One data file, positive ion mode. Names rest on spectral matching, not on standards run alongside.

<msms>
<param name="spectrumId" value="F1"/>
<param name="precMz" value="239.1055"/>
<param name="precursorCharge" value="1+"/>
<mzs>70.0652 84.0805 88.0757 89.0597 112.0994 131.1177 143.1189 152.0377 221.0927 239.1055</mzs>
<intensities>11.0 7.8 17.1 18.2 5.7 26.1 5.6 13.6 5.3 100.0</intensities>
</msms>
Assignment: Main product ions: 152.0377 C4H10NO3S+, 131.1177 C6H15N2O+, 88.0757 C4H10NO+. Level 3: C8H18N2O4S | [M+H]+ | 4-(2-Hydroxyethyl)-1-piperazineethanesulfonic acid or isomer | O=S(=O)([O-])CCN1CC[NH+](CCO)CC1. RT 10.4 min. Energy setting: 50.

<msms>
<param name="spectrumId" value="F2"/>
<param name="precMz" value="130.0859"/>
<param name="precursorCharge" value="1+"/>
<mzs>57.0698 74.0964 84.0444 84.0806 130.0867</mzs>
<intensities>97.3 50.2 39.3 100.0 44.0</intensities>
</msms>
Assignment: Likely formula C6H11NO2 ([M+H]+, ion C6H12NO2+). Confidence 0.93. RT 10.4 min. Energy setting: 50.
Chance of each structure for C6H11NO2 [M+H]+: Pipecolic acid, O=C(O)C1CCCCN1, p=0.20; cycloleucine, NC1(C(=O)O)CCCC1, p=0.04; 2-imino-3-methylpentanoic acid, CCC(C)C(=N)C(=O)O, p=0.04; N-(2-methylpropyl)-2-oxoacetamide, CC(C)CNC(=O)C=O, p=0.03; none of these, p=0.69

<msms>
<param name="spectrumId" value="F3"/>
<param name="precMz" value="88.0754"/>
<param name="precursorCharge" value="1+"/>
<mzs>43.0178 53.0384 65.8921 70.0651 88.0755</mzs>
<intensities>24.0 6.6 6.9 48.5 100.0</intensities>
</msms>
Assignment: Fragments: 70.0651 C4H8N+, 43.0178 C2H3O+. Composition C4H10NO+; not identified further. May be an in-source fragment. Confidence 1.00. RT 10.4 min. Energy setting: 50.

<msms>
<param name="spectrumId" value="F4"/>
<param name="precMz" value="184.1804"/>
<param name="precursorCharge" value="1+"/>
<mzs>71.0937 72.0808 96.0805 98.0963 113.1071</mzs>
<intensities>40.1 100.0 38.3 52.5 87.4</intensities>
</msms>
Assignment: Fragments: 113.1071 C6H13N2+, 98.0963 C6H12N+, 96.0805 C6H10N+, 72.0808 C4H10N+. Likely formula C10H21N3 ([M+H]+, ion C10H22N3+). Confidence 0.91. RT 10.4 min. Energy setting: 50.
Chance of each structure for C10H21N3 [M+H]+: N'-(3,4,5,6-tetrahydro-2H-azepin-7-yl)butane-1,4-diamine, NCCCCNC1=NCCCCC1, p=0.18; none of these, p=0.82

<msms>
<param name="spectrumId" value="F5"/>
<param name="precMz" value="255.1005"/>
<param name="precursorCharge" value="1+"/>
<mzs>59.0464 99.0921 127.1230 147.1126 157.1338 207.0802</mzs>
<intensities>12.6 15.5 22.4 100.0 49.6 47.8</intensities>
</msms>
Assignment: Fragment formulas: 157.1338 C8H17N2O+, 147.1126 C6H15N2O2+. Tentative composition C8H19N2O5S+. Confidence 0.55. RT 10.4 min. Energy setting: 50.

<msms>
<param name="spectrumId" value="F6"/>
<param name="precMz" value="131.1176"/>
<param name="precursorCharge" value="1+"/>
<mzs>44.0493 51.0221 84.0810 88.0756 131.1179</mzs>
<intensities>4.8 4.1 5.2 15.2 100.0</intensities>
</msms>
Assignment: Peaks explained: 88.0756 C4H10NO+, 84.0810 C5H10N+, 44.0493 C2H6N+. Composition C6H15N2O+; not identified further. May be an in-source fragment. Confidence 1.00. RT 10.4 min. Energy setting: 50.

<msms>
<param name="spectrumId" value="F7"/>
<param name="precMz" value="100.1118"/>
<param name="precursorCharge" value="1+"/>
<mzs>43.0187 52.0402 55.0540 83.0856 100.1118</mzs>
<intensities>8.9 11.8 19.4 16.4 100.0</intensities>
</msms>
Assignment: Fragments: 83.0856 C6H11+, 55.0540 C4H7+. Composition C6H14N+; not identified further. Confidence 1.00. RT 10.4 min. Energy setting: 50.

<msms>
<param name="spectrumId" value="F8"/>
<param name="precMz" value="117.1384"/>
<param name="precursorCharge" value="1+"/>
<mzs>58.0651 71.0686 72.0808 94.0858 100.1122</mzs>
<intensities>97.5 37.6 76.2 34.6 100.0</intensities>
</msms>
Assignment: Assigned ions: 100.1122 C6H14N+, 72.0808 C4H10N+, 58.0651 C3H8N+. Likely formula C6H16N2 ([M+H]+, ion C6H17N2+). Confidence 0.95. RT 10.5 min. Energy setting: 50.

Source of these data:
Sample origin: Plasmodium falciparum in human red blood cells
Acquired on: Thermo Orbitrap Exploris 240
Strain: PfD7-GFP
Material: red blood cells
Treatment: vehicle (DMSO)
Health: infected
Time: 8 h
Run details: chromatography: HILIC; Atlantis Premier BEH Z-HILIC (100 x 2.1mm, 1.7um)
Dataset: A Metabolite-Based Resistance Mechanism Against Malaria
